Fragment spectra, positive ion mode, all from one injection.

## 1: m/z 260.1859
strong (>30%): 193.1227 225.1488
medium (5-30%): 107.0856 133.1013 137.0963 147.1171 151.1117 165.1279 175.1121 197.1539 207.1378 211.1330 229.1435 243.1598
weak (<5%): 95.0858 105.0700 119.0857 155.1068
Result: Composition C13H26NO4+; not identified further. RT 524 s.
Peaks:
m/z 243.1598 C13H23O4+ loss of NH3
m/z 229.1435 C12H21O4+ loss of CH5N
m/z 225.1488 C13H21O3+ loss of H2O + NH3
m/z 211.1330 C12H19O3+ loss of CH7NO
m/z 207.1378 C13H19O2+ loss of 2 H2O + NH3
m/z 197.1539 C12H21O2+ loss of CH5NO2
m/z 193.1227 C12H17O2+ loss of CH9NO2
m/z 175.1121 C12H15O+ loss of CH11NO3
m/z 165.1279 C11H17O+ loss of C2H9NO3
m/z 155.1068 C9H15O2+ loss of C4H11NO2
m/z 151.1117 C10H15O+ loss of C3H11NO3
m/z 147.1171 C11H15+ loss of C2H11NO4
m/z 137.0963 C9H13O+ loss of C4H13NO3
m/z 133.1013 C10H13+ loss of C3H13NO4
m/z 119.0857 C9H11+ loss of C4H15NO4
m/z 107.0856 C8H11+ loss of C5H15NO4
m/z 105.0700 C8H9+ loss of C5H17NO4
m/z 95.0858 C7H11+ loss of C6H15NO4

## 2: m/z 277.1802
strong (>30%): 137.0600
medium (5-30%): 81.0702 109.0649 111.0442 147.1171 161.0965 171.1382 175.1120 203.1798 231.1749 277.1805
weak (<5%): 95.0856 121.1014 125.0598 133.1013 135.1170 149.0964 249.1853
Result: Composition C17H25O3+; not identified further. RT 525 s.
Peaks:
m/z 277.1805 C17H25O3+ precursor
m/z 249.1853 C16H25O2+ loss of CO
m/z 231.1749 C16H23O+ loss of CH2O2
m/z 203.1798 C15H23+ loss of C2H2O3
m/z 175.1120 C12H15O+ loss of C5H10O2
m/z 171.1382 C10H19O2+ loss of C7H6O
m/z 161.0965 C11H13O+ loss of C6H12O2
m/z 149.0964 C10H13O+ loss of C7H12O2
m/z 147.1171 C11H15+ loss of C6H10O3
m/z 137.0600 C8H9O2+ loss of C9H16O
m/z 135.1170 C10H15+ loss of C7H10O3
m/z 133.1013 C10H13+ loss of C7H12O3
m/z 125.0598 C7H9O2+ loss of C10H16O
m/z 121.1014 C9H13+ loss of C8H12O3
m/z 111.0442 C6H7O2+ loss of C11H18O
m/z 109.0649 C7H9O+ loss of C10H16O2
m/z 95.0856 C7H11+ loss of C10H14O3
m/z 81.0702 C6H9+ loss of C11H16O3

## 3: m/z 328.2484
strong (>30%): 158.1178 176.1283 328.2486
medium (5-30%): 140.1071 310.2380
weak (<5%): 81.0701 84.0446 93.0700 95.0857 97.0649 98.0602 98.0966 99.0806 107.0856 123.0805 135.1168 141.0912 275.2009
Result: [M+H]+ of C18H33NO4; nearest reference C1CCCCCCC(C)OC(=O)CC(O)C(CC(C)C)NC1=O, or a close isomer. RT 528 s.
Peaks:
m/z 328.2486 C18H34NO4+ precursor
m/z 310.2380 C18H32NO3+ loss of H2O
m/z 176.1283 C8H18NO3+ loss of C10H16O
m/z 158.1178 C8H16NO2+ loss of C10H18O2
m/z 140.1071 C8H14NO+ loss of C10H20O3
m/z 135.1168 C10H15+ loss of C8H19NO4
m/z 123.0805 C8H11O+
m/z 107.0856 C8H11+

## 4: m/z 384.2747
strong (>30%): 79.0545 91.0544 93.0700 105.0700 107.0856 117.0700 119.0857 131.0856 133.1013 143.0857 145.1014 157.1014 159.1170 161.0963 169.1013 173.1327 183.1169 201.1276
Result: Composition C21H38NO5+; not identified further. RT 529 s.
Peaks:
m/z 201.1276 C14H17O+ loss of C7H21NO4
m/z 183.1169 C14H15+
m/z 173.1327 C13H17+
m/z 169.1013 C13H13+
m/z 161.0963 C11H13O+
m/z 159.1170 C12H15+
m/z 157.1014 C12H13+
m/z 145.1014 C11H13+
m/z 143.0857 C11H11+
m/z 133.1013 C10H13+
m/z 131.0856 C10H11+
m/z 119.0857 C9H11+
m/z 117.0700 C9H9+
m/z 107.0856 C8H11+
m/z 105.0700 C8H9+
m/z 93.0700 C7H9+
m/z 91.0544 C7H7+
m/z 79.0545 C6H7+

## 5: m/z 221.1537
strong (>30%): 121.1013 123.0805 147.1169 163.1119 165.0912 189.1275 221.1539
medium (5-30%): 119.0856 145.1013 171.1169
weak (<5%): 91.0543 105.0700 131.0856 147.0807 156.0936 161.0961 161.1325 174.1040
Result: Composition C14H21O2+; not identified further. RT 530 s.
Peaks:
m/z 221.1539 C14H21O2+ precursor
m/z 189.1275 C13H17O+ loss of CH4O
m/z 171.1169 C13H15+ loss of CH6O2
m/z 165.0912 C10H13O2+ loss of C4H8
m/z 163.1119 C11H15O+ loss of C3H6O
m/z 147.1169 C11H15+ loss of C3H6O2
m/z 145.1013 C11H13+ loss of C3H8O2
m/z 131.0856 C10H11+ loss of C4H10O2
m/z 123.0805 C8H11O+ loss of C6H10O
m/z 121.1013 C9H13+ loss of C5H8O2
m/z 119.0856 C9H11+ loss of C5H10O2
m/z 105.0700 C8H9+ loss of C6H12O2

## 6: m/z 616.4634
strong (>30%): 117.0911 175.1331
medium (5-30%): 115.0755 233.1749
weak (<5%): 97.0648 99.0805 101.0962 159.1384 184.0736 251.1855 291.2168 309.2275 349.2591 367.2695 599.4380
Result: PPG (10), CC(O)COC(C)COC(C)COC(C)COC(C)COC(C)COC(C)COC(C)COC(C)COC(C)CO or a close isomer (C30H62O11, [M+NH4]+). Likely class: Organooxygen compounds. RT 532 s.
Peaks:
m/z 233.1749 C12H25O4+
m/z 175.1331 C9H19O3+
m/z 117.0911 C6H13O2+
m/z 115.0755 C6H11O2+
Possible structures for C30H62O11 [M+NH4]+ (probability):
0.48 PPG (10), CC(O)COC(C)COC(C)COC(C)COC(C)COC(C)COC(C)COC(C)COC(C)COC(C)CO
0.10 CC(O)COC(C)COC(C)COC(C)COC(C)COCC(C)OCC(C)OCC(C)OCC(C)OCC(C)O
0.42 none of these

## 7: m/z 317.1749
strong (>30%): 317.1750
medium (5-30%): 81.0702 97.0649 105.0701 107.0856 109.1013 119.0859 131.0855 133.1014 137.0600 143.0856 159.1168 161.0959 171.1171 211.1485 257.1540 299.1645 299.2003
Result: Composition C19H25O4+; not identified further. RT 535 s.
Peaks:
m/z 317.1750 C19H25O4+ precursor
m/z 299.1645 C19H23O3+ loss of H2O
m/z 257.1540 C17H21O2+ loss of C2H4O2
m/z 211.1485 C16H19+ loss of C3H6O4
m/z 171.1171 C13H15+ loss of C6H10O4
m/z 161.0959 C11H13O+ loss of C8H12O3
m/z 159.1168 C12H15+ loss of C7H10O4
m/z 143.0856 C11H11+ loss of C8H14O4
m/z 137.0600 C8H9O2+ loss of C11H16O2
m/z 133.1014 C10H13+ loss of C9H12O4
m/z 131.0855 C10H11+ loss of C9H14O4
m/z 119.0859 C9H11+ loss of C10H14O4
m/z 109.1013 C8H13+
m/z 107.0856 C8H11+
m/z 105.0701 C8H9+
m/z 97.0649 C6H9O+
m/z 81.0702 C6H9+
Possible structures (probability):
0.08 Rubrosterone, CC12CC(O)C(O)CC1C(=O)C=C1C2CCC2(C)C(=O)CCC12O as [M+H-H2O]+
0.07 CC12CCC3C(CC(=O)C4=CC(=O)CCC43C)C1CC(=O)OC2 as [M+H]+
0.05 CC1=C2C=C3CCC4C(C)(C)OC(=O)CC4(C)C3CC2OC1=O as [M+H]+
0.80 none of these

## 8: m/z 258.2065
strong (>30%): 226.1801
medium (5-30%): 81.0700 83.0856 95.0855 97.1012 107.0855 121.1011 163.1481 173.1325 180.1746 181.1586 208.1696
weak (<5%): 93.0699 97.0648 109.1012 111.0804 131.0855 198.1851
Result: Composition C14H28NO3+; not identified further. RT 536 s.
Peaks:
m/z 226.1801 C13H24NO2+ loss of CH4O
m/z 208.1696 C13H22NO+ loss of CH6O2
m/z 198.1851 C12H24NO+ loss of C2H4O2
m/z 181.1586 C12H21O+ loss of C2H7NO2
m/z 180.1746 C12H22N+ loss of C2H6O3
m/z 173.1325 C13H17+ loss of CH11NO3
m/z 163.1481 C12H19+ loss of C2H9NO3
m/z 121.1011 C9H13+ loss of C5H15NO3
m/z 107.0855 C8H11+ loss of C6H17NO3
m/z 97.1012 C7H13+ loss of C7H15NO3
m/z 95.0855 C7H11+ loss of C7H17NO3
m/z 93.0699 C7H9+ loss of C7H19NO3
m/z 83.0856 C6H11+ loss of C8H17NO3
m/z 81.0700 C6H9+ loss of C8H19NO3

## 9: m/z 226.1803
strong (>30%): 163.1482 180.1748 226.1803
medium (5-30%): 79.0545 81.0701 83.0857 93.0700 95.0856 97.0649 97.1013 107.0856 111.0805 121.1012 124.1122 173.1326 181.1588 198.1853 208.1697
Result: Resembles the [M+H-H2O]+ spectrum of Brassylic acid (O=C(O)CCCCCCCCCCCC(=O)O, m/z 227.1642); the precursor differs by +HN -O. Ion formula C13H24NO2+. Reads as O replaced by NH (such as acid to amide). The formula is firmer than the structure. Co-elutes with scan 8, which gives this ion as a fragment: possibly formed in the source. RT 536 s.
Peaks:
m/z 226.1803 C13H24NO2+ precursor
m/z 208.1697 C13H22NO+ loss of H2O
m/z 181.1588 C12H21O+ loss of CH3NO
m/z 180.1748 C12H22N+ loss of CH2O2
m/z 173.1326 C13H17+ loss of 2 H2O + NH3
m/z 163.1482 C12H19+ loss of CH5NO2
m/z 124.1122 C8H14N+ loss of C5H10O2
m/z 121.1012 C9H13+ loss of C4H11NO2
m/z 111.0805 C7H11O+ loss of C6H13NO
m/z 107.0856 C8H11+ loss of C5H13NO2
m/z 97.1013 C7H13+ loss of C6H11NO2
m/z 97.0649 C6H9O+ loss of C7H15NO
m/z 95.0856 C7H11+ loss of C6H13NO2
m/z 93.0700 C7H9+ loss of C6H15NO2
m/z 83.0857 C6H11+ loss of C7H13NO2
m/z 81.0701 C6H9+ loss of C7H15NO2
m/z 79.0545 C6H7+ loss of C7H17NO2

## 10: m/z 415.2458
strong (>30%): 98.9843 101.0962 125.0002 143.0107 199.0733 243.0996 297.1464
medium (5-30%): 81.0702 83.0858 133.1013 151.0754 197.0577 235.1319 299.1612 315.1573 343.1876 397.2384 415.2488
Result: C18H39O8P, [M+H]+: CCCCOCCOP(=O)(OCCOCCCC)OCCOCCC(C)O or an isomer (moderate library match). RT 537 s.
Peaks:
m/z 415.2488 C18H40O8P+ precursor
m/z 343.1876 C14H32O7P+ loss of C4H8O
m/z 315.1573 C12H28O7P+ loss of C6H12O
m/z 299.1612 C12H28O6P+ loss of C6H12O2
m/z 297.1464 C12H26O6P+ loss of C6H14O2
m/z 243.0996 C8H20O6P+ loss of C10H20O2
m/z 199.0733 C6H16O5P+
m/z 197.0577 C6H14O5P+
m/z 143.0107 C2H8O5P+
m/z 125.0002 C2H6O4P+
m/z 101.0962 C6H13O+
m/z 98.9843 H4O4P+
m/z 83.0858 C6H11+
m/z 81.0702 C6H9+

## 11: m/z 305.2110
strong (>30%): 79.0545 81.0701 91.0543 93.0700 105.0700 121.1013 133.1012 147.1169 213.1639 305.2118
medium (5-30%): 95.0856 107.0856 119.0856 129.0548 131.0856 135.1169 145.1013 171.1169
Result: Best ion formula, uncertain: C19H29O3+. RT 538 s.
Peaks:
m/z 305.2118 C19H29O3+ precursor
m/z 213.1639 C16H21+ loss of C3H8O3
m/z 171.1169 C13H15+ loss of C6H14O3
m/z 147.1169 C11H15+ loss of C8H14O3
m/z 145.1013 C11H13+ loss of C8H16O3
m/z 135.1169 C10H15+ loss of C9H14O3
m/z 133.1012 C10H13+ loss of C9H16O3
m/z 131.0856 C10H11+ loss of C9H18O3
m/z 129.0548 C6H9O3+ loss of C13H20
m/z 121.1013 C9H13+ loss of C10H16O3
m/z 119.0856 C9H11+ loss of C10H18O3
m/z 107.0856 C8H11+ loss of C11H18O3
m/z 105.0700 C8H9+
m/z 95.0856 C7H11+
m/z 93.0700 C7H9+
m/z 91.0543 C7H7+
m/z 81.0701 C6H9+
m/z 79.0545 C6H7+

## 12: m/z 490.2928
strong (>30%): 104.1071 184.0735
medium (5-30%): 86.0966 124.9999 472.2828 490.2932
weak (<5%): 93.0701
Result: [M+H]+ of LPC 16:3, C24H44NO7P (rule-based lipid annotation). RT 539 s.
Peaks:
m/z 490.2932 C24H45NO7P+ precursor
m/z 472.2828 C24H43NO6P+ loss of H2O
m/z 184.0735 C5H15NO4P+
m/z 124.9999 C2H6O4P+
m/z 104.1071 C5H14NO+
m/z 86.0966 C5H12N+

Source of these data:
Source given for the study: Ocean Environmental Samples
Instrument: Q Exactive
This injection: method: Q Exactive LC-MS
Title: 220420 PlumesBlooms EnvMetabOrbi
